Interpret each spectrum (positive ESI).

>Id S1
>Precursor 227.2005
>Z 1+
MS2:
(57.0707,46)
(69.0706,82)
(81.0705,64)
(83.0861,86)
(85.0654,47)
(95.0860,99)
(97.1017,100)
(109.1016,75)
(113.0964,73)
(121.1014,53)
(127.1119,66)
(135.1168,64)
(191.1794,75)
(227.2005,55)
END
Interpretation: Likely formula C14H26O2 ([M+H]+, ion C14H27O2+). Retention 11.4 min.
Peaks: 227.2005 = C14H27O2+ precursor; 191.1794 = C14H23+ (loss of 2 H2O); 127.1119 = C8H15O+ (loss of C6H12O); 113.0964 = C7H13O+ (loss of C7H14O); 109.1016 = C8H13+ (loss of C6H14O2); 97.1017 = C7H13+ (loss of C7H14O2); 95.0860 = C7H11+ (loss of C7H16O2); 85.0654 = C5H9O+ (loss of C9H18O); 83.0861 = C6H11+ (loss of C8H16O2); 81.0705 = C6H9+ (loss of C8H18O2); 69.0706 = C5H9+ (loss of C9H18O2); 57.0707 = C4H9+ (loss of C10H18O2)

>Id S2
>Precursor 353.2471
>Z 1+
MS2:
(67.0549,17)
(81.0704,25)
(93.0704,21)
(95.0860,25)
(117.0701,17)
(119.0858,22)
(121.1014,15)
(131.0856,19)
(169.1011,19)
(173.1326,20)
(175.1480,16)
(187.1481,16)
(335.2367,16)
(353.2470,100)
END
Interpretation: Ion formula C24H33O2+; adduct and structure open. Retention 11.4 min.
Peaks: 353.2470 = C24H33O2+ precursor; 335.2367 = C24H31O+ (loss of H2O); 187.1481 = C14H19+ (loss of C10H14O2); 175.1480 = C13H19+ (loss of C11H14O2); 173.1326 = C13H17+ (loss of C11H16O2); 169.1011 = C13H13+ (loss of C11H20O2); 131.0856 = C10H11+; 119.0858 = C9H11+; 117.0701 = C9H9+; 95.0860 = C7H11+; 93.0704 = C7H9+; 81.0704 = C6H9+; 67.0549 = C5H7+

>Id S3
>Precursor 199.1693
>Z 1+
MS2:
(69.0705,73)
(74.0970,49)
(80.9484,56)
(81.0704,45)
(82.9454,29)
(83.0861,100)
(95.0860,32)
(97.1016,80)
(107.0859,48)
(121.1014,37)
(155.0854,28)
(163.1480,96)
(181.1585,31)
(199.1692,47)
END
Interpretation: Ion formula C12H23O2+; adduct and structure open. Retention 11.4 min.
Possible structures (probability): 5-Dodecanolide, CCCCCCCC1CCCC(=O)O1 as [M+H]+: 0.30; 3-hydroxylauric acid, CCCCCCCCCC(O)CC(=O)O as [M+H-H2O]+: 0.03; not listed: 0.67
Peaks: 199.1692 = C12H23O2+ precursor; 181.1585 = C12H21O+ (loss of H2O); 163.1480 = C12H19+ (loss of 2 H2O); 107.0859 = C8H11+ (loss of C4H12O2); 97.1016 = C7H13+ (loss of C5H10O2); 95.0860 = C7H11+ (loss of C5H12O2); 83.0861 = C6H11+ (loss of C6H12O2); 81.0704 = C6H9+ (loss of C6H14O2); 69.0705 = C5H9+ (loss of C7H14O2)

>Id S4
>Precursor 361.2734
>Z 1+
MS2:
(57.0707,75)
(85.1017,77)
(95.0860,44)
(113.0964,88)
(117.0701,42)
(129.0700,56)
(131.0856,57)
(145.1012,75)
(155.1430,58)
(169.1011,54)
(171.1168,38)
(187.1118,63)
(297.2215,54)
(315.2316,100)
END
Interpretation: Ion formula C23H37O3+; adduct and structure open. Retention 11.5 min.
Peaks: 315.2316 = C21H31O2+ (loss of C2H6O); 297.2215 = C21H29O+ (loss of C2H8O2); 187.1118 = C13H15O+ (loss of C10H22O2); 171.1168 = C13H15+ (loss of C10H22O3); 169.1011 = C13H13+ (loss of C10H24O3); 155.1430 = C10H19O+; 145.1012 = C11H13+; 131.0856 = C10H11+; 129.0700 = C10H9+; 117.0701 = C9H9+; 113.0964 = C7H13O+; 95.0860 = C7H11+; 85.1017 = C6H13+; 57.0707 = C4H9+

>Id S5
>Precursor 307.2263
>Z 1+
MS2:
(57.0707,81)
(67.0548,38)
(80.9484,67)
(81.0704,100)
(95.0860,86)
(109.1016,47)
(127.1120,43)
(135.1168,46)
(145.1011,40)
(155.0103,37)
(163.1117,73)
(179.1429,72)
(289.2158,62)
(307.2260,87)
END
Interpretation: Ion formula C19H31O3+; adduct and structure open. Retention 11.6 min.
Peaks: 307.2260 = C19H31O3+ precursor; 179.1429 = C12H19O+ (loss of C7H12O2); 163.1117 = C11H15O+ (loss of C8H16O2); 145.1011 = C11H13+ (loss of C8H18O3); 135.1168 = C10H15+ (loss of C9H16O3); 127.1120 = C8H15O+ (loss of C11H16O2); 109.1016 = C8H13+ (loss of C11H18O3); 95.0860 = C7H11+; 81.0704 = C6H9+; 67.0548 = C5H7+; 57.0707 = C4H9+

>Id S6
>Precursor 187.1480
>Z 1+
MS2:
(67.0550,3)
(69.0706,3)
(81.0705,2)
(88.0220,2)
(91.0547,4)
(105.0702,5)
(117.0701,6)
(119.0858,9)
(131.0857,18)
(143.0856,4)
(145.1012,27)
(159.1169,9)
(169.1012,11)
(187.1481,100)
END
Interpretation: Ion formula C14H19+; adduct and structure open. Retention 11.6 min.
Peaks: 187.1481 = C14H19+ precursor; 159.1169 = C12H15+ (loss of C2H4); 145.1012 = C11H13+ (loss of C3H6); 143.0856 = C11H11+ (loss of C3H8); 131.0857 = C10H11+ (loss of C4H8); 119.0858 = C9H11+ (loss of C5H8); 117.0701 = C9H9+ (loss of C5H10); 105.0702 = C8H9+ (loss of C6H10); 91.0547 = C7H7+ (loss of C7H12); 81.0705 = C6H9+ (loss of C8H10); 69.0706 = C5H9+ (loss of C9H10); 67.0550 = C5H7+ (loss of C9H12)

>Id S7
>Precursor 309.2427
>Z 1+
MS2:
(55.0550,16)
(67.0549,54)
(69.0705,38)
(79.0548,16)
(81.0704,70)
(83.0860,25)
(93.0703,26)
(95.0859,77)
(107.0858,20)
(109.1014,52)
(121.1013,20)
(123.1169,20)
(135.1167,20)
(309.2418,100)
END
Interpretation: Ion formula C19H33O3+; adduct and structure open. Retention 11.7 min.
Peaks: 309.2418 = C19H33O3+ precursor; 135.1167 = C10H15+ (loss of C9H18O3); 123.1169 = C9H15+ (loss of C10H18O3); 109.1014 = C8H13+; 107.0858 = C8H11+; 95.0859 = C7H11+; 93.0703 = C7H9+; 83.0860 = C6H11+; 81.0704 = C6H9+; 79.0548 = C6H7+; 69.0705 = C5H9+; 67.0549 = C5H7+; 55.0550 = C4H7+

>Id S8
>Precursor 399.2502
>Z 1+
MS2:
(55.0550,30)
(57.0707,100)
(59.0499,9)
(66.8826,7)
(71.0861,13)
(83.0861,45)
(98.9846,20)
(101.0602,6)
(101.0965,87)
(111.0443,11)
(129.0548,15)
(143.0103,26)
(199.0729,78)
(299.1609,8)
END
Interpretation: Level 2: Tri(butoxyethyl)phosphate | C18H39O7P | [M+H]+ | CCCCOCCOP(=O)(OCCOCCCC)OCCOCCCC. Belongs to Organic acids and derivatives > Organic phosphoric acids and derivatives. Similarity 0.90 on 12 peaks. Retention 11.7 min.
Peaks: 199.0729 = C6H16O5P+; 143.0103 = C2H8O5P+; 101.0965 = C6H13O+; 98.9846 = H4O4P+; 83.0861 = C6H11+; 59.0499 = C3H7O+; 57.0707 = C4H9+; 55.0550 = C4H7+

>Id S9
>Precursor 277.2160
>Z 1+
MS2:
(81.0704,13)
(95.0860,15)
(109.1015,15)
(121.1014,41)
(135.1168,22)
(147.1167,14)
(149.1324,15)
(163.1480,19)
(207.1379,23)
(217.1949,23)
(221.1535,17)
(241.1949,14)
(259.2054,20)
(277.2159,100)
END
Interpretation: Ion formula C18H29O2+; adduct and structure open. Retention 11.8 min.
Peaks: 277.2159 = C18H29O2+ precursor; 259.2054 = C18H27O+ (loss of H2O); 241.1949 = C18H25+ (loss of 2 H2O); 221.1535 = C14H21O2+ (loss of C4H8); 217.1949 = C16H25+ (loss of C2H4O2); 207.1379 = C13H19O2+ (loss of C5H10); 163.1480 = C12H19+ (loss of C6H10O2); 149.1324 = C11H17+ (loss of C7H12O2); 147.1167 = C11H15+ (loss of C7H14O2); 135.1168 = C10H15+ (loss of C8H14O2); 109.1015 = C8H13+ (loss of C10H16O2); 95.0860 = C7H11+ (loss of C11H18O2); 81.0704 = C6H9+ (loss of C12H20O2)

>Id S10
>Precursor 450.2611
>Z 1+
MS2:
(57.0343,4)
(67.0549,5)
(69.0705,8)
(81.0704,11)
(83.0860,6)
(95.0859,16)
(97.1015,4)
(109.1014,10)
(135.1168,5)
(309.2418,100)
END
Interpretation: [M+H]+ of LPE 16:2, C21H40NO7P (rule-based lipid annotation). Retention 11.8 min.
Peaks: 135.1168 = C10H15+; 109.1014 = C8H13+; 97.1015 = C7H13+; 95.0859 = C7H11+; 83.0860 = C6H11+; 81.0704 = C6H9+; 69.0705 = C5H9+; 67.0549 = C5H7+; 57.0343 = C3H5O+

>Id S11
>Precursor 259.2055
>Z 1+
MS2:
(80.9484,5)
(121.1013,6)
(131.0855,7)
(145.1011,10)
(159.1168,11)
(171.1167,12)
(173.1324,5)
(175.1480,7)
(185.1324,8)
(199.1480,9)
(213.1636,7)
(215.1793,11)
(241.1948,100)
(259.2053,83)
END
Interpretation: Ion formula C18H27O+; adduct and structure open. Retention 11.8 min.
Possible structures (probability): CC12CCC3C4=C(CCCC4)CCC3C1CCC2=O as [M+H]+: 0.13; CC1(O)CCC2C3CCC4(C)C(=O)CCC4C3CCC21 as [M+H-H2O]+: 0.05; not listed: 0.82
Peaks: 259.2053 = C18H27O+ precursor; 241.1948 = C18H25+ (loss of H2O); 215.1793 = C16H23+ (loss of C2H4O); 213.1636 = C16H21+ (loss of C2H6O); 199.1480 = C15H19+ (loss of C3H8O); 185.1324 = C14H17+ (loss of C4H10O); 175.1480 = C13H19+ (loss of C5H8O); 173.1324 = C13H17+ (loss of C5H10O); 171.1167 = C13H15+ (loss of C5H12O); 159.1168 = C12H15+ (loss of C6H12O); 145.1011 = C11H13+ (loss of C7H14O); 131.0855 = C10H11+ (loss of C8H16O)

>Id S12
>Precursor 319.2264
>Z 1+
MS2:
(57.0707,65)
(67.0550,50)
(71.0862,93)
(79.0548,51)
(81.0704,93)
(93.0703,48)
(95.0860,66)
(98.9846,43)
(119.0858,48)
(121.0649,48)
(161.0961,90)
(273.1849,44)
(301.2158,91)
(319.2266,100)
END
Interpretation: Ion formula C20H31O3+; adduct and structure open. Retention 11.8 min.
Possible structures for C20H32O4 [M+H-H2O]+ (probability): Prostaglandin A1, CCCCCC(O)C=CC1C=CC(=O)C1CCCCCCC(=O)O: 0.20; not listed: 0.80
Peaks: 319.2266 = C20H31O3+ precursor; 273.1849 = C18H25O2+ (loss of C2H6O); 161.0961 = C11H13O+ (loss of C9H18O2); 121.0649 = C8H9O+ (loss of C12H22O2); 119.0858 = C9H11+; 95.0860 = C7H11+; 93.0703 = C7H9+; 81.0704 = C6H9+; 79.0548 = C6H7+; 71.0862 = C5H11+; 67.0550 = C5H7+; 57.0707 = C4H9+

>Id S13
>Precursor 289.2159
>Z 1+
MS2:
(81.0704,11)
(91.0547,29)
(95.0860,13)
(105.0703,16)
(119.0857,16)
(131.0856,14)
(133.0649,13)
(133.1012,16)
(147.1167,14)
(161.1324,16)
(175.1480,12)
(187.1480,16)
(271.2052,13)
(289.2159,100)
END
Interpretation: Ion formula C19H29O2+; adduct and structure open. Retention 11.8 min.
Peaks: 289.2159 = C19H29O2+ precursor; 187.1480 = C14H19+ (loss of C5H10O2); 175.1480 = C13H19+ (loss of C6H10O2); 161.1324 = C12H17+ (loss of C7H12O2); 147.1167 = C11H15+ (loss of C8H14O2); 133.1012 = C10H13+ (loss of C9H16O2); 133.0649 = C9H9O+ (loss of C10H20O); 131.0856 = C10H11+ (loss of C9H18O2); 119.0857 = C9H11+ (loss of C10H18O2); 105.0703 = C8H9+ (loss of C11H20O2); 95.0860 = C7H11+ (loss of C12H18O2); 91.0547 = C7H7+ (loss of C12H22O2); 81.0704 = C6H9+

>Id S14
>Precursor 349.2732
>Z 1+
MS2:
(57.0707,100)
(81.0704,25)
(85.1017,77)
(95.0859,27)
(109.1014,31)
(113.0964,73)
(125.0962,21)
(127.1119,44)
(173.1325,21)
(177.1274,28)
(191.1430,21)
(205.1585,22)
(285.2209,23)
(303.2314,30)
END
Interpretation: Ion formula C22H37O3+; adduct and structure open. Retention 11.8 min.
Peaks: 205.1585 = C14H21O+ (loss of C8H16O2); 191.1430 = C13H19O+ (loss of C9H18O2); 177.1274 = C12H17O+ (loss of C10H20O2); 173.1325 = C13H17+ (loss of C9H20O3); 127.1119 = C8H15O+; 125.0962 = C8H13O+; 113.0964 = C7H13O+; 109.1014 = C8H13+; 95.0859 = C7H11+; 85.1017 = C6H13+; 81.0704 = C6H9+; 57.0707 = C4H9+

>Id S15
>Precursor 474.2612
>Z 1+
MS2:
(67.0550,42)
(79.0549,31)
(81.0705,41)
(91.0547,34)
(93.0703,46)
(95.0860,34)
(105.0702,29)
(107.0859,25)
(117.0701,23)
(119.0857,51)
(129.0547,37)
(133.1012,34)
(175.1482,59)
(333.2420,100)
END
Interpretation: LPE 18:4, C23H40NO7P, [M+H]+; lysophosphatidylethanolamine by its class-specific fragments. Retention 11.9 min.
Peaks: 175.1482 = C13H19+; 133.1012 = C10H13+; 129.0547 = C6H9O3+; 119.0857 = C9H11+; 117.0701 = C9H9+; 107.0859 = C8H11+; 105.0702 = C8H9+; 95.0860 = C7H11+; 93.0703 = C7H9+; 91.0547 = C7H7+; 81.0705 = C6H9+; 79.0549 = C6H7+; 67.0550 = C5H7+

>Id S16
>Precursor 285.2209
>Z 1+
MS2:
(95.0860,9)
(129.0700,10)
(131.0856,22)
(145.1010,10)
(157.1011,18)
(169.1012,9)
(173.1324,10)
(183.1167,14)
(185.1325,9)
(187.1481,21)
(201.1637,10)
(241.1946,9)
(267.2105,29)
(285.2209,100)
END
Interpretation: Ion formula C20H29O+; adduct and structure open. Retention 11.9 min.
Peaks: 285.2209 = C20H29O+ precursor; 267.2105 = C20H27+ (loss of H2O); 201.1637 = C15H21+ (loss of C5H8O); 187.1481 = C14H19+ (loss of C6H10O); 185.1325 = C14H17+ (loss of C6H12O); 183.1167 = C14H15+ (loss of C6H14O); 173.1324 = C13H17+ (loss of C7H12O); 169.1012 = C13H13+ (loss of C7H16O); 157.1011 = C12H13+ (loss of C8H16O); 145.1010 = C11H13+ (loss of C9H16O); 131.0856 = C10H11+ (loss of C10H18O); 129.0700 = C10H9+ (loss of C10H20O); 95.0860 = C7H11+ (loss of C13H18O)

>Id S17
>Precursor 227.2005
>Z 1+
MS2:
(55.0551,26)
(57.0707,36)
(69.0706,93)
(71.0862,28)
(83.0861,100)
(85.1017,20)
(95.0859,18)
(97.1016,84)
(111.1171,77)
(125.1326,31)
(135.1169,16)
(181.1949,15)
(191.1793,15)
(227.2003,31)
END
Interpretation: Likely formula C14H26O2 ([M+H]+, ion C14H27O2+). Retention 12.0 min.
Peaks: 227.2003 = C14H27O2+ precursor; 191.1793 = C14H23+ (loss of 2 H2O); 181.1949 = C13H25+ (loss of CH2O2); 125.1326 = C9H17+ (loss of C5H10O2); 111.1171 = C8H15+ (loss of C6H12O2); 97.1016 = C7H13+ (loss of C7H14O2); 95.0859 = C7H11+ (loss of C7H16O2); 85.1017 = C6H13+ (loss of C8H14O2); 83.0861 = C6H11+ (loss of C8H16O2); 71.0862 = C5H11+ (loss of C9H16O2); 69.0706 = C5H9+ (loss of C9H18O2); 57.0707 = C4H9+ (loss of C10H18O2); 55.0551 = C4H7+ (loss of C10H20O2)

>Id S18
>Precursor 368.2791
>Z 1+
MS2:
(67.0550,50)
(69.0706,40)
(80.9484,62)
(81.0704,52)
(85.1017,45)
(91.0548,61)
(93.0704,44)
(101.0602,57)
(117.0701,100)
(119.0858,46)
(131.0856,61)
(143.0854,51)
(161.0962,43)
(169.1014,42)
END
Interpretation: Ion formula C21H38NO4+; adduct and structure open. Retention 12.0 min.
Peaks: 169.1014 = C13H13+ (loss of C8H25NO4); 161.0962 = C11H13O+; 143.0854 = C11H11+; 131.0856 = C10H11+; 119.0858 = C9H11+; 117.0701 = C9H9+; 101.0602 = C5H9O2+; 93.0704 = C7H9+; 91.0548 = C7H7+; 85.1017 = C6H13+; 81.0704 = C6H9+; 69.0706 = C5H9+; 67.0550 = C5H7+

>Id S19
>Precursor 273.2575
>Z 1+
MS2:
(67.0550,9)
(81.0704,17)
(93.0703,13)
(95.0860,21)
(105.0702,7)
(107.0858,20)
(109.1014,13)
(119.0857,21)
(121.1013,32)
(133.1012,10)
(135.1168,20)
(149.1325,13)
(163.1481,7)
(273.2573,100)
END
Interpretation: Ion formula C20H33+; adduct and structure open. Retention 12.0 min.
Peaks: 273.2573 = C20H33+ precursor; 163.1481 = C12H19+ (loss of C8H14); 149.1325 = C11H17+ (loss of C9H16); 135.1168 = C10H15+ (loss of C10H18); 133.1012 = C10H13+ (loss of C10H20); 119.0857 = C9H11+ (loss of C11H22); 109.1014 = C8H13+ (loss of C12H20); 107.0858 = C8H11+ (loss of C12H22); 105.0702 = C8H9+ (loss of C12H24); 95.0860 = C7H11+ (loss of C13H22); 93.0703 = C7H9+ (loss of C13H24); 81.0704 = C6H9+ (loss of C14H24); 67.0550 = C5H7+

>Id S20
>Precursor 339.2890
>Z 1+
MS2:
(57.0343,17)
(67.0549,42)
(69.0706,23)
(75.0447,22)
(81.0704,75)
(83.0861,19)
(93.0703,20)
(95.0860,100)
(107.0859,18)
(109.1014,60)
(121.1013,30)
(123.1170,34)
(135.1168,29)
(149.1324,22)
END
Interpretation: Ion formula C21H39O3+; adduct and structure open. Class: Glycerolipids. Retention 12.0 min.
Peaks: 149.1324 = C11H17+ (loss of C10H22O3); 135.1168 = C10H15+; 123.1170 = C9H15+; 109.1014 = C8H13+; 107.0859 = C8H11+; 95.0860 = C7H11+; 93.0703 = C7H9+; 83.0861 = C6H11+; 81.0704 = C6H9+; 75.0447 = C3H7O2+; 69.0706 = C5H9+; 67.0549 = C5H7+; 57.0343 = C3H5O+

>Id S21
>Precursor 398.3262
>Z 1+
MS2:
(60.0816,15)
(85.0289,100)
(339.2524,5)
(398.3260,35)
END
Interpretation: Ion formula C23H44NO4+; adduct and structure open. Class: Fatty Acyls. Retention 12.1 min.
Peaks: 398.3260 = C23H44NO4+ precursor; 85.0289 = C4H5O2+; 60.0816 = C3H10N+

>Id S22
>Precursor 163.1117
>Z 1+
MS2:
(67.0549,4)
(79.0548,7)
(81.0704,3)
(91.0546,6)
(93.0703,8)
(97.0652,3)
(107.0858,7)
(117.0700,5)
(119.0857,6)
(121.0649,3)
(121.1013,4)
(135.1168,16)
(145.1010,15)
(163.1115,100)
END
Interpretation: Ion formula C11H15O+; adduct and structure open. Retention 12.1 min.
Peaks: 163.1115 = C11H15O+ precursor; 145.1010 = C11H13+ (loss of H2O); 135.1168 = C10H15+ (loss of CO); 121.0649 = C8H9O+ (loss of C3H6); 119.0857 = C9H11+ (loss of C2H4O); 117.0700 = C9H9+ (loss of C2H6O); 107.0858 = C8H11+ (loss of C3H4O); 97.0652 = C6H9O+ (loss of C5H6); 93.0703 = C7H9+ (loss of C4H6O); 91.0546 = C7H7+ (loss of C4H8O); 81.0704 = C6H9+ (loss of C5H6O); 79.0548 = C6H7+ (loss of C5H8O); 67.0549 = C5H7+ (loss of C6H8O)

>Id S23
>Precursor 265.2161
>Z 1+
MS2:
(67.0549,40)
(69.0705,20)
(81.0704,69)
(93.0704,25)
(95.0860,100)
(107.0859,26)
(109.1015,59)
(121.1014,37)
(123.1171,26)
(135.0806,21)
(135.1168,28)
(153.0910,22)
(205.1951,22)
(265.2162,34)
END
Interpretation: Ion formula C17H29O2+; adduct and structure open. Retention 12.1 min.
Peaks: 265.2162 = C17H29O2+ precursor; 205.1951 = C15H25+ (loss of C2H4O2); 153.0910 = C9H13O2+ (loss of C8H16); 135.1168 = C10H15+ (loss of C7H14O2); 135.0806 = C9H11O+ (loss of C8H18O); 123.1171 = C9H15+ (loss of C8H14O2); 109.1015 = C8H13+ (loss of C9H16O2); 107.0859 = C8H11+ (loss of C9H18O2); 95.0860 = C7H11+ (loss of C10H18O2); 93.0704 = C7H9+ (loss of C10H20O2); 81.0704 = C6H9+ (loss of C11H20O2); 69.0705 = C5H9+ (loss of C12H20O2); 67.0549 = C5H7+ (loss of C12H22O2)

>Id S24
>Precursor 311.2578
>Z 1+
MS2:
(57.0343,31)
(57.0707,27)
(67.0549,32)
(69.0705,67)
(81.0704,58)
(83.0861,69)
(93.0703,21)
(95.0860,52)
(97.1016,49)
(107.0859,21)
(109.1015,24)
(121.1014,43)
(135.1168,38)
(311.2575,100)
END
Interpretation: Ion formula C19H35O3+; adduct and structure open. Class: Glycerolipids. Retention 12.1 min.
Peaks: 311.2575 = C19H35O3+ precursor; 135.1168 = C10H15+ (loss of C9H20O3); 109.1015 = C8H13+; 107.0859 = C8H11+; 97.1016 = C7H13+; 95.0860 = C7H11+; 93.0703 = C7H9+; 83.0861 = C6H11+; 81.0704 = C6H9+; 69.0705 = C5H9+; 67.0549 = C5H7+; 57.0707 = C4H9+; 57.0343 = C3H5O+

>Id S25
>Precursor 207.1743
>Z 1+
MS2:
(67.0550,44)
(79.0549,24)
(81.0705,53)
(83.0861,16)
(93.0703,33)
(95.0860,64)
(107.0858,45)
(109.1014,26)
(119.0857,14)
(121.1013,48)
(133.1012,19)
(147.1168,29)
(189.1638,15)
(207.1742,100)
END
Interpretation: Ion formula C14H23O+; adduct and structure open. Retention 12.2 min.
Peaks: 207.1742 = C14H23O+ precursor; 189.1638 = C14H21+ (loss of H2O); 147.1168 = C11H15+ (loss of C3H8O); 133.1012 = C10H13+ (loss of C4H10O); 119.0857 = C9H11+ (loss of C5H12O); 109.1014 = C8H13+ (loss of C6H10O); 107.0858 = C8H11+ (loss of C6H12O); 95.0860 = C7H11+ (loss of C7H12O); 93.0703 = C7H9+ (loss of C7H14O); 83.0861 = C6H11+ (loss of C8H12O); 81.0705 = C6H9+ (loss of C8H14O); 79.0549 = C6H7+ (loss of C8H16O); 67.0550 = C5H7+ (loss of C9H16O)

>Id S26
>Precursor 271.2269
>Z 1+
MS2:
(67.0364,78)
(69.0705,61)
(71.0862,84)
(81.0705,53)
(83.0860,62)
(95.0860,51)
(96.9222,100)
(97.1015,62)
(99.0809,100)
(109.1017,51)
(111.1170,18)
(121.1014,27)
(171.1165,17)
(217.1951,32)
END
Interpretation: Ion formula C16H31O3+; adduct and structure open. Retention 12.3 min.
Possible structures for C16H30O3 [M+H]+ (probability): 9-Oxohexadecanoic acid, CCCCCCCC(=O)CCCCCCCC(=O)O: 0.23; 10-keto palmitic acid, CCCCCCC(=O)CCCCCCCCC(=O)O: 0.05; not listed: 0.72
Peaks: 217.1951 = C16H25+ (loss of 3 H2O); 111.1170 = C8H15+ (loss of C8H16O3); 109.1017 = C8H13+ (loss of C8H18O3); 99.0809 = C6H11O+ (loss of C10H20O2); 97.1015 = C7H13+ (loss of C9H18O3); 95.0860 = C7H11+ (loss of C9H20O3); 83.0860 = C6H11+ (loss of C10H20O3); 81.0705 = C6H9+ (loss of C10H22O3); 71.0862 = C5H11+; 69.0705 = C5H9+

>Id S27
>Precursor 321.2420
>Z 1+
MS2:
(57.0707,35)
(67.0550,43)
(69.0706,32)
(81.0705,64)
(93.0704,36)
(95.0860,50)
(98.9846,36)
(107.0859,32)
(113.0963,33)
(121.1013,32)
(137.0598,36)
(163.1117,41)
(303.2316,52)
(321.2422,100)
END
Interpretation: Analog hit: FA 20:4 | [M+H]+ | delta +15.9949 | +O. So [M+H]+ of C20H32O3. The scaffold is a hypothesis. Retention 12.4 min.
Peaks: 321.2422 = C20H33O3+ precursor; 163.1117 = C11H15O+ (loss of C9H18O2); 113.0963 = C7H13O+; 107.0859 = C8H11+; 95.0860 = C7H11+; 93.0704 = C7H9+; 81.0705 = C6H9+; 69.0706 = C5H9+; 67.0550 = C5H7+; 57.0707 = C4H9+

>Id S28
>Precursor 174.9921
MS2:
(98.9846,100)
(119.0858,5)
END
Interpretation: Not annotated. Retention 12.4 min.

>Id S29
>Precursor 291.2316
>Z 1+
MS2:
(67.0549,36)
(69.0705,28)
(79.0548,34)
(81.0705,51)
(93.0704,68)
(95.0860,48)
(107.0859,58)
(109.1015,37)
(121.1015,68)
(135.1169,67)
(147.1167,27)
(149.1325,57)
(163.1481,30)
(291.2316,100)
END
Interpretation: Ion formula C19H31O2+; adduct and structure open. Class: Fatty Acyls. Retention 12.4 min.
Peaks: 291.2316 = C19H31O2+ precursor; 163.1481 = C12H19+ (loss of C7H12O2); 149.1325 = C11H17+ (loss of C8H14O2); 147.1167 = C11H15+ (loss of C8H16O2); 135.1169 = C10H15+ (loss of C9H16O2); 109.1015 = C8H13+ (loss of C11H18O2); 107.0859 = C8H11+ (loss of C11H20O2); 95.0860 = C7H11+ (loss of C12H20O2); 93.0704 = C7H9+ (loss of C12H22O2); 81.0705 = C6H9+; 79.0548 = C6H7+; 69.0705 = C5H9+; 67.0549 = C5H7+

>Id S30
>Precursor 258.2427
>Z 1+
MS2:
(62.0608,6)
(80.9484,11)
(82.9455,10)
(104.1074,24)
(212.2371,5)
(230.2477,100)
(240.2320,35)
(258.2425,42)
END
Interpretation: Likely formula C15H31NO2 ([M+H]+, ion C15H32NO2+). Retention 12.4 min.
Possible structures for C15H31NO2 [M+H]+ (probability): CCCCCCCCCCCCN(C=O)CCO (in silico): 0.20; not listed: 0.80
Peaks: 258.2425 = C15H32NO2+ precursor; 240.2320 = C15H30NO+ (loss of H2O); 230.2477 = C14H32NO+ (loss of CO); 212.2371 = C14H30N+ (loss of CH2O2); 104.1074 = C5H14NO+ (loss of C10H18O); 62.0608 = C2H8NO+ (loss of C13H24O)

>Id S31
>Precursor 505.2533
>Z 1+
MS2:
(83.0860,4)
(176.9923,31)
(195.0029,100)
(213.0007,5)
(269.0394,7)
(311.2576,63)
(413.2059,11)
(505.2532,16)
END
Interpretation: [M+Na]+ of LPG 16:1, C22H43O9P. Retention 12.4 min.
Peaks: 505.2532 = C22H43NaO9P+ precursor; 195.0029 = C3H9NaO6P+; 176.9923 = C3H7NaO5P+; 83.0860 = C6H11+

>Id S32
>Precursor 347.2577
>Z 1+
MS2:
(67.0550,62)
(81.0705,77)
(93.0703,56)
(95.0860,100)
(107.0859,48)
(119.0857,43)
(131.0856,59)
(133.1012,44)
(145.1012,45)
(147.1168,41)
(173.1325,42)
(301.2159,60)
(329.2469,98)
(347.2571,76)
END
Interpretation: Ion formula C22H35O3+; adduct and structure open. Retention 12.5 min.
Peaks: 347.2571 = C22H35O3+ precursor; 173.1325 = C13H17+ (loss of C9H18O3); 147.1168 = C11H15+; 145.1012 = C11H13+; 133.1012 = C10H13+; 131.0856 = C10H11+; 119.0857 = C9H11+; 107.0859 = C8H11+; 95.0860 = C7H11+; 93.0703 = C7H9+; 81.0705 = C6H9+; 67.0550 = C5H7+

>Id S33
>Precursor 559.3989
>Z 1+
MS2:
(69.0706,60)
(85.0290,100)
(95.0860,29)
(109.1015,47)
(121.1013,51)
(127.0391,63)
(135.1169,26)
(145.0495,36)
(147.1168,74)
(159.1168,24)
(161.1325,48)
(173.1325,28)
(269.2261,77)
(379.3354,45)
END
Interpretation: Ion formula C34H55O6+; adduct and structure open. Class: Steroids and steroid derivatives. Retention 12.5 min.
Peaks: 269.2261 = C20H29+; 173.1325 = C13H17+; 161.1325 = C12H17+; 159.1168 = C12H15+; 147.1168 = C11H15+; 145.0495 = C6H9O4+; 135.1169 = C10H15+; 127.0391 = C6H7O3+; 109.1015 = C8H13+; 95.0860 = C7H11+; 85.0290 = C4H5O2+; 69.0706 = C5H9+

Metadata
Organism listed for the study: Bathymodiolus antarcticus|1684310
Instrument: Q Exactive
Preparation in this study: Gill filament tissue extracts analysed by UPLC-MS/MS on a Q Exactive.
This injection: material: gill filament
Study: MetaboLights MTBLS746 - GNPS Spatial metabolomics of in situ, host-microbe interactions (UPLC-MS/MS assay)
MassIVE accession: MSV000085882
